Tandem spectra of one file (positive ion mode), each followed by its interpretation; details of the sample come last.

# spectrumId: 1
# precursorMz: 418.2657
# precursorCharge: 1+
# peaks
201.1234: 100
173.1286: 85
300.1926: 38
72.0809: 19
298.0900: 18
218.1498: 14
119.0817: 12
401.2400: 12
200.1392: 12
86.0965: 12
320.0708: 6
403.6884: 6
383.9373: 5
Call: Composition C18H36N5O6+; not identified further. Likely class: Carboxylic acids and derivatives. Confidence 0.99. Observed at 419 s.
Annotated peaks: 401.2400 C18H33N4O6+ | 300.1926 C14H26N3O4+ | 218.1498 C9H20N3O3+ | 201.1234 C9H17N2O3+ | 200.1392 C9H18N3O2+ | 173.1286 C8H17N2O2+ | 119.0817 C4H11N2O2+ | 86.0965 C5H12N+ | 72.0809 C4H10N+

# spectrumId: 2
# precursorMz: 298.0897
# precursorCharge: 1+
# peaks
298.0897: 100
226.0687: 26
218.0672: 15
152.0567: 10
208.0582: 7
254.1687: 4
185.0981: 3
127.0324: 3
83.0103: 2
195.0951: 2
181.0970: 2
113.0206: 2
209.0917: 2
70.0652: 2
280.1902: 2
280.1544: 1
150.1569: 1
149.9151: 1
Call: Composition C11H17NNaO7+; not identified further. Confidence 0.91. Observed at 418 s.
Annotated peaks: 298.0897 C11H17NNaO7+ (precursor) | 226.0687 C8H13NNaO5+ | 208.0582 C8H11NNaO4+ | 113.0206 C3H6NaO3+ | 83.0103 C2H4NaO2+ | 70.0652 C4H8N+
Ranked candidates for C11H17NO7 [M+Na]+: CC(=O)NC1C2COC(O2)C(O)C1OC(C)C(=O)O (12%) | CC(O)=NC1C2OCC(O2)C(O)C1OC(C)C(=O)O (7%) | something else (81%)

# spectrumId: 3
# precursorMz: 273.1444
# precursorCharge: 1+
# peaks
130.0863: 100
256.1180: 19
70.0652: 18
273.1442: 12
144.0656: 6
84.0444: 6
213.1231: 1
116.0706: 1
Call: Likely formula C12H20N2O5 ([M+H]+, ion C12H21N2O5+). Likely class: Carboxylic acids and derivatives. Confidence 0.99. Observed at 417 s.
Annotated peaks: 273.1442 C12H21N2O5+ (precursor) | 256.1180 C12H18NO5+ | 144.0656 C6H10NO3+ | 130.0863 C6H12NO2+ | 84.0444 C4H6NO+ | 70.0652 C4H8N+
Ranked candidates for C12H20N2O5 [M+H]+: COC(=O)C(N)CCC(=O)N1CCCC1C(=O)OC (in silico) (17%) | something else (83%)

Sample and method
Listed for the study as a whole: Synechococcus, environmental samples
Acquired on: Q Exactive HF
Preparation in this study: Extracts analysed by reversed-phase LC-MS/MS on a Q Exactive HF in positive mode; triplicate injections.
Sample: material: algae extract; method: positive mode LC-MS/MS, Q Exactive HF
Study: DOM Interlab-LCMS 2021 - Lab24
Keywords: InterLab Study, DOM
Accession: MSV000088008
